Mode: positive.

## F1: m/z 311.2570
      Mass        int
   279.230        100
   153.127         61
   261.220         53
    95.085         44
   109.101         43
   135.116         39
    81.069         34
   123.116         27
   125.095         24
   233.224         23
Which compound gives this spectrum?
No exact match. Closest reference: 8-hydroxy-8-(3-octyloxiran-2-yl)octanoic acid, CCCCCCCCC1OC1C(O)CCCCCCC(=O)O ([M+H-H2O]+ 297.2424), shifted by +14.0157 (+CH2). Ion formula C19H35O3+. The formula is firmer than the structure. RT = 10.5 min.
Fragment ions: 81.069 C6H9+ | 95.085 C7H11+ | 109.101 C8H13+ | 123.116 C9H15+ | 125.095 C8H13O+ | 135.116 C10H15+ | 233.224 C17H29+ | 261.220 C18H29O+ | 279.230 C18H31O2+

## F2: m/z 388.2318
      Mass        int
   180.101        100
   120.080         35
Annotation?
Ion formula probably C19H34NO7+. RT = 2.6 min.
Fragment ions: 120.080 C8H10N+ | 180.101 C10H14NO2+

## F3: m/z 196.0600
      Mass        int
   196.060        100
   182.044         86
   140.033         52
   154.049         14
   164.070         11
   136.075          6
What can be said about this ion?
Ion formula C9H10NO4+; adduct and structure open. Class: Pyridines and derivatives. RT = 4.0 min.
Fragment ions: 140.033 C6H6NO3+ | 154.049 C7H8NO3+ | 182.044 C8H8NO4+ | 196.060 C9H10NO4+ precursor

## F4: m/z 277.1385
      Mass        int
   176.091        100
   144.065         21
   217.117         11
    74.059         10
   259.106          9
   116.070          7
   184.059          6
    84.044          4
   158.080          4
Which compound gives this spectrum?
C11H21N2O6+; most likely C11H20N2O6 as [M+H]+. No structure assigned. Class: Carboxylic acids and derivatives. RT = 1.6 min.
Chance of each structure for C11H20N2O6 [M+H]+: COC(=O)CCC(NC(=O)C(N)C(C)O)C(=O)OC (in silico), p=13% | none of these, p=87%
Fragment ions: 74.059 C3H8NO+ | 84.044 C4H6NO+ | 116.070 C5H10NO2+ | 144.065 C6H10NO3+ | 158.080 C7H12NO3+ | 176.091 C7H14NO4+ | 184.059 C8H10NO4+ | 217.117 C9H17N2O4+

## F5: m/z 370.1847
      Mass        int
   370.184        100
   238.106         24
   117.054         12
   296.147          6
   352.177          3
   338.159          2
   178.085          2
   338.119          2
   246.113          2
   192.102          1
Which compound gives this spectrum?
Ion formula probably C18H28NO7+. RT = 3.6 min.
Fragment ions: 117.054 C5H9O3+ | 178.085 C10H12NO2+ | 238.106 C12H16NO4+ | 296.147 C15H22NO5+ | 370.184 C18H28NO7+ precursor

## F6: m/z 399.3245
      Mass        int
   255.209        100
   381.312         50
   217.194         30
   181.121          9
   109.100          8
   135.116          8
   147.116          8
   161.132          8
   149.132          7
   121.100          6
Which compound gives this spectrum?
Ion formula C27H43O2+; adduct and structure open. Class: Prenol lipids. RT = 11.3 min.
Fragment ions: 109.100 C8H13+ | 121.100 C9H13+ | 135.116 C10H15+ | 147.116 C11H15+ | 149.132 C11H17+ | 161.132 C12H17+ | 181.121 C11H17O2+ | 217.194 C16H25+ | 255.209 C19H27+ | 381.312 C27H41O+

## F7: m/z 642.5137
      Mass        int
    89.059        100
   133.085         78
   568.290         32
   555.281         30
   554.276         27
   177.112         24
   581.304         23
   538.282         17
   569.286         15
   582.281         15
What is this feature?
C33H72NO10+; most likely C33H68O10 as [M+NH4]+. No structure assigned. RT = 10.9 min.
Chance of each structure for C33H68O10 [M+NH4]+: CCCCCCCCCCCCCCCOCCOCCOCCOCCOCCOCCOCCOCCOCCO, p=38% | CCCCCCCCOCCOCCOCCOCCOCCOCCOCCOCCOCCOCCCCCCC, p=11% | CCCCCCCCCCCCCOCCCCOCCOCCOCCOCCOCCOCCOCCOCCO, p=5% | CCCCCCCCCCOCCOCCOCCOCCOCCOCCOCCOCCOCCOCCCCC, p=3% | none of these, p=43%
Fragment ions: 89.059 C4H9O2+ | 133.085 C6H13O3+ | 177.112 C8H17O4+

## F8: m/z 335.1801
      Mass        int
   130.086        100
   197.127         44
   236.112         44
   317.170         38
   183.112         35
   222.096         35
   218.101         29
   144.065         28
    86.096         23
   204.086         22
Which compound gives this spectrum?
C14H27N2O7+; most likely C14H26N2O7 as [M+H]+. No structure assigned. RT = 1.8 min.
Fragment ions: 86.096 C5H12N+ | 130.086 C6H12NO2+ | 144.065 C6H10NO3+ | 183.112 C9H15N2O2+ | 197.127 C10H17N2O2+ | 204.086 C8H14NO5+ | 218.101 C9H16NO5+ | 222.096 C8H16NO6+ | 236.112 C9H18NO6+

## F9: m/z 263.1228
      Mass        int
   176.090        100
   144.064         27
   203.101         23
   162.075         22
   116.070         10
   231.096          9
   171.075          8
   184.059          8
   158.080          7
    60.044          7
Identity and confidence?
C10H19N2O6+; most likely C10H18N2O6 as [M+H]+. No structure assigned. RT = 1.2 min.
Chance of each structure for C10H18N2O6 [M+H]+: COC(=O)CCC(NC(=O)C(N)CO)C(=O)OC (in silico), p=16% | none of these, p=84%
Fragment ions: 60.044 C2H6NO+ | 116.070 C5H10NO2+ | 144.064 C6H10NO3+ | 158.080 C7H12NO3+ | 162.075 C6H12NO4+ | 171.075 C7H11N2O3+ | 176.090 C7H14NO4+ | 184.059 C8H10NO4+ | 203.101 C8H15N2O4+ | 231.096 C9H15N2O5+

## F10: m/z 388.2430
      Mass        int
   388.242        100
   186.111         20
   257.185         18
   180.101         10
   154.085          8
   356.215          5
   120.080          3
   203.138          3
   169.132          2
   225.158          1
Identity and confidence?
Ion formula C18H34N3O6+; adduct and structure open. RT = 2.5 min.
Fragment ions: 120.080 C8H10N+ | 154.085 C8H12NO2+ | 169.132 C9H17N2O+ | 180.101 C10H14NO2+ | 186.111 C9H16NO3+ | 203.138 C9H19N2O3+ | 225.158 C12H21N2O2+ | 257.185 C13H25N2O3+ | 356.215 C17H30N3O5+ | 388.242 C18H34N3O6+ precursor

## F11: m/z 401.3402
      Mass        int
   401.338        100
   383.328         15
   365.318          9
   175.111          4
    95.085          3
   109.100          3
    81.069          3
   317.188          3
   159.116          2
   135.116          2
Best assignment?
Ion formula C27H45O2+; adduct and structure open. RT = 11.4 min.
Fragment ions: 81.069 C6H9+ | 95.085 C7H11+ | 109.100 C8H13+ | 135.116 C10H15+ | 159.116 C12H15+ | 175.111 C12H15O+ | 365.318 C27H41+ | 383.328 C27H43O+ | 401.338 C27H45O2+ precursor

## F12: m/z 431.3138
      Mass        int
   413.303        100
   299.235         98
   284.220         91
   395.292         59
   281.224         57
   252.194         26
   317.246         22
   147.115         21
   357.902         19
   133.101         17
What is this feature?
Ion formula C27H43O4+; adduct and structure open. RT = 7.4 min.
Fragment ions: 133.101 C10H13+ | 147.115 C11H15+ | 281.224 C21H29+ | 299.235 C21H31O+ | 317.246 C21H33O2+ | 395.292 C27H39O2+ | 413.303 C27H41O3+

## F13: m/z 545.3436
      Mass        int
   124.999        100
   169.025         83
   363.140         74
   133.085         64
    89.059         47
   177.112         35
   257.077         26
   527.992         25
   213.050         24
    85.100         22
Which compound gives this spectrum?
C25H54O10P+; most likely C25H53O10P as [M+H]+. No structure assigned. Class: Organic phosphoric acids and derivatives. RT = 9.7 min.
Chance of each structure for C25H53O10P [M+H]+: CCCCCCCCCCCCCOCCOCCOCCOCCOCCOCCOP(=O)(O)O, p=18% | CC(C)CCCCCCCCCCOCCOCCOCCOCCOCCOCCOP(=O)(O)O, p=8% | none of these, p=74%
Fragment ions: 85.100 C6H13+ | 89.059 C4H9O2+ | 124.999 C2H6O4P+ | 133.085 C6H13O3+ | 169.025 C4H10O5P+ | 177.112 C8H17O4+ | 213.050 C6H14O6P+ | 257.077 C8H18O7P+ | 363.140 C12H28O10P+

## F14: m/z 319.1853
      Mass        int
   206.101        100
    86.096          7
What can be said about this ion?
C14H27N2O6+; most likely C14H26N2O6 as [M+H]+. No structure assigned. Class: Carboxylic acids and derivatives. RT = 1.6 min.
Fragment ions: 86.096 C5H12N+ | 206.101 C8H16NO5+

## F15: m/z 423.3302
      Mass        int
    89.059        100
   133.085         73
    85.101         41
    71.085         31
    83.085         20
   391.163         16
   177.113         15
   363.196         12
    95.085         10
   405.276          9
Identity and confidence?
C22H47O7+; most likely C22H46O7 as [M+H]+. No structure assigned. Class: Organooxygen compounds. RT = 9.2 min.
Chance of each structure for C22H46O7 [M+H]+: CCCCCCCCCCOCCOCCOCCOCCOCCOCCO, p=40% | none of these, p=60%
Fragment ions: 71.085 C5H11+ | 83.085 C6H11+ | 85.101 C6H13+ | 89.059 C4H9O2+ | 95.085 C7H11+ | 133.085 C6H13O3+

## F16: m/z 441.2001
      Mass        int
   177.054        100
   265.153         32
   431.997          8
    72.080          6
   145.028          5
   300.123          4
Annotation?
C24H29N2O6+; most likely C24H28N2O6 as [M+H]+. No structure assigned. Class: Cinnamic acids and derivatives. RT = 5.4 min.
Chance of each structure for C24H28N2O6 [M+H]+: Diferuloyl putrescine, COc1cc(C=CC(=O)NCCCCNC(=O)C=Cc2ccc(O)c(OC)c2)ccc1O, p=30% | COc1cc(C=CC(=O)N(CCCCN)C(=O)C=Cc2ccc(O)c(OC)c2)ccc1O, p=10% | COc1cc(C=CC(=O)NCCCCCNC(=O)C=Cc2ccc(O)c(O)c2)ccc1O (in silico), p=3% | none of these, p=57%
Fragment ions: 72.080 C4H10N+ | 145.028 C9H5O2+ | 177.054 C10H9O3+ | 265.153 C14H21N2O3+

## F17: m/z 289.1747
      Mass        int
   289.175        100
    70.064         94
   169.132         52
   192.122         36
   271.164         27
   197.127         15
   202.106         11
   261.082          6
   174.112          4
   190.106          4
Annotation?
C13H25N2O5+; most likely C13H24N2O5 as [M+H]+. No structure assigned. RT = 1.1 min.
Chance of each structure for C13H24N2O5 [M+H]+: CC(C)C(NC(=O)C1CCCN1)C(=O)OCC(O)CO (in silico), p=22% | none of these, p=78%
Fragment ions: 70.064 C4H8N+ | 169.132 C9H17N2O+ | 174.112 C8H16NO3+ | 190.106 C8H16NO4+ | 192.122 C8H18NO4+ | 197.127 C10H17N2O2+ | 202.106 C9H16NO4+ | 271.164 C13H23N2O4+ | 289.175 C13H25N2O5+ precursor

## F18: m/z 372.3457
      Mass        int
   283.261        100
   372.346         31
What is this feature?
Ion formula C22H46NO3+; adduct and structure open. RT = 9.3 min.
Fragment ions: 283.261 C18H35O2+ | 372.346 C22H46NO3+ precursor

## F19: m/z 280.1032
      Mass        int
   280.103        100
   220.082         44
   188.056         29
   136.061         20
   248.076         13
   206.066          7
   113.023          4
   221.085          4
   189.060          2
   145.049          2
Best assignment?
C11H14N5O4+; most likely C11H13N5O4 as [M+H]+. No structure assigned. Class: Carboxylic acids and derivatives. RT = 2.9 min.
Chance of each structure for C11H13N5O4 [M+H]+: COC(=O)CC(Nc1ncnc2nc[nH]c12)C(=O)OC (in silico), p=17% | none of these, p=83%
Fragment ions: 113.023 C5H5O3+ | 136.061 C5H6N5+ | 145.049 C6H9O4+ | 188.056 C8H6N5O+ | 206.066 C8H8N5O2+ | 220.082 C9H10N5O2+ | 248.076 C10H10N5O3+ | 280.103 C11H14N5O4+ precursor

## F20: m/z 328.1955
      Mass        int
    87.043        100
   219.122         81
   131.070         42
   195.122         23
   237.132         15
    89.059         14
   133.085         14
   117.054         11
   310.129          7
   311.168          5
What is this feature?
C13H30NO8+; most likely C13H26O8 as [M+NH4]+. No structure assigned. RT = 2.5 min.
Fragment ions: 87.043 C4H7O2+ | 89.059 C4H9O2+ | 117.054 C5H9O3+ | 131.070 C6H11O3+ | 133.085 C6H13O3+ | 195.122 C8H19O5+ | 219.122 C10H19O5+ | 237.132 C10H21O6+ | 311.168 C13H27O8+

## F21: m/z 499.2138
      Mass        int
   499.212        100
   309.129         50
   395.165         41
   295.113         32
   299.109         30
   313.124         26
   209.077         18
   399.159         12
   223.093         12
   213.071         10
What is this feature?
C22H36NaO11+; most likely C22H36O11 as [M+Na]+. No structure assigned. RT = 8.0 min.
Fragment ions: 209.077 C9H14NaO4+ | 213.071 C8H14NaO5+ | 223.093 C10H16NaO4+ | 295.113 C13H20NaO6+ | 299.109 C12H20NaO7+ | 309.129 C14H22NaO6+ | 313.124 C13H22NaO7+ | 395.165 C18H28NaO8+ | 399.159 C17H28NaO9+ | 499.212 C22H36NaO11+ precursor

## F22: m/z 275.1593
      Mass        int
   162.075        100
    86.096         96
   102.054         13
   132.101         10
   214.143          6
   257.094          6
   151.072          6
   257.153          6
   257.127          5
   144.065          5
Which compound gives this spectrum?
C12H23N2O5+; most likely C12H22N2O5 as [M+H]+. No structure assigned. Class: Carboxylic acids and derivatives. RT = 2.8 min.
Fragment ions: 86.096 C5H12N+ | 102.054 C4H8NO2+ | 132.101 C6H14NO2+ | 144.065 C6H10NO3+ | 162.075 C6H12NO4+ | 214.143 C11H20NO3+

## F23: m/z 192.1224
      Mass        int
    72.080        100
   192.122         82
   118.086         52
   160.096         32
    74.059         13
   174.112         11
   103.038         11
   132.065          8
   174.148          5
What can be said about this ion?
Ion formula C8H18NO4+; adduct and structure open. RT = 0.8 min.
Fragment ions: 72.080 C4H10N+ | 74.059 C3H8NO+ | 103.038 C4H7O3+ | 118.086 C5H12NO2+ | 132.065 C5H10NO3+ | 160.096 C7H14NO3+ | 174.112 C8H16NO3+ | 192.122 C8H18NO4+ precursor

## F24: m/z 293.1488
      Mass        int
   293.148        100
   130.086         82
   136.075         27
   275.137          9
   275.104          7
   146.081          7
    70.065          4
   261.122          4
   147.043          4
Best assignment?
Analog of tyrosyl-proline (NC(Cc1ccc(O)cc1)C(=O)N1CCCC1C(=O)O); mass difference +14.0157, +CH2. Likely C15H20N2O4, observed as [M+H]+. The formula is firmer than the structure. RT = 2.8 min.
Fragment ions: 70.065 C4H8N+ | 130.086 C6H12NO2+ | 136.075 C8H10NO+ | 146.081 C6H12NO3+ | 147.043 C9H7O2+ | 293.148 C15H21N2O4+ precursor

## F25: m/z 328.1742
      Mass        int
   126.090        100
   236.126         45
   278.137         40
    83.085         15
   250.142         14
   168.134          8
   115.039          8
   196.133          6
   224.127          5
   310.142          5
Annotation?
Ion formula C16H26NO6+; adduct and structure open. RT = 5.6 min.
Fragment ions: 83.085 C6H11+ | 115.039 C5H7O3+ | 126.090 C7H12NO+ | 224.127 C12H18NO3+ | 236.126 C13H18NO3+ | 250.142 C14H20NO3+ | 278.137 C15H20NO4+

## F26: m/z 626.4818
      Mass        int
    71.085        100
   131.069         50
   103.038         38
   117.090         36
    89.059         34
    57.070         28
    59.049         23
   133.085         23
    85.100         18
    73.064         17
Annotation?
C32H68NO10+; most likely C32H64O10 as [M+NH4]+. No structure assigned. RT = 11.0 min.
Fragment ions: 57.070 C4H9+ | 59.049 C3H7O+ | 71.085 C5H11+ | 73.064 C4H9O+ | 85.100 C6H13+ | 89.059 C4H9O2+ | 103.038 C4H7O3+ | 117.090 C6H13O2+ | 131.069 C6H11O3+ | 133.085 C6H13O3+

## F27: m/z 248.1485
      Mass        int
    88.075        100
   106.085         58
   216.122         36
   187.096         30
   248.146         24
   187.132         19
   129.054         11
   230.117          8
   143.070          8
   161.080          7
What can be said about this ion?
C11H22NO5+; most likely C11H21NO5 as [M+H]+. No structure assigned. RT = 2.7 min.
Chance of each structure for C11H21NO5 [M+H]+: 7-[bis(2-hydroxyethyl)amino]-7-oxoheptanoic acid, O=C(O)CCCCCC(=O)N(CCO)CCO, p=8% | O=C(O)CCCCCC(=O)OCCNCCO (in silico), p=6% | none of these, p=86%
Fragment ions: 88.075 C4H10NO+ | 106.085 C4H12NO2+ | 129.054 C6H9O3+ | 143.070 C7H11O3+ | 161.080 C7H13O4+ | 187.096 C9H15O4+ | 187.132 C10H19O3+ | 216.122 C10H18NO4+ | 248.146 C11H22NO5+ precursor

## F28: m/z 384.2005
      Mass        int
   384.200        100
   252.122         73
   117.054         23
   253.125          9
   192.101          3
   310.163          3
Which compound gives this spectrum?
Ion formula C19H30NO7+; adduct and structure open. RT = 3.6 min.
Fragment ions: 117.054 C5H9O3+ | 192.101 C11H14NO2+ | 252.122 C13H18NO4+ | 310.163 C16H24NO5+ | 384.200 C19H30NO7+ precursor

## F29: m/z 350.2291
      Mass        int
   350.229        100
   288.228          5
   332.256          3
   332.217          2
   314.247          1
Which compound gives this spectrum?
C18H33NNaO4+; most likely C18H33NO4 as [M+Na]+. No structure assigned. RT = 7.9 min.
Fragment ions: 288.228 C17H31NNaO+ | 332.217 C18H31NNaO3+ | 350.229 C18H33NNaO4+ precursor

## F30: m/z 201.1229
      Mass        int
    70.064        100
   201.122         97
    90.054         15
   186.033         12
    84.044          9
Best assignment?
Ion formula C9H17N2O3+; adduct and structure open. RT = 1.0 min.
Fragment ions: 70.064 C4H8N+ | 84.044 C4H6NO+ | 90.054 C3H8NO2+ | 201.122 C9H17N2O3+ precursor

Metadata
Source given for the study: environmental samples
Instrument: LTQ Orbitrap Elite
Sample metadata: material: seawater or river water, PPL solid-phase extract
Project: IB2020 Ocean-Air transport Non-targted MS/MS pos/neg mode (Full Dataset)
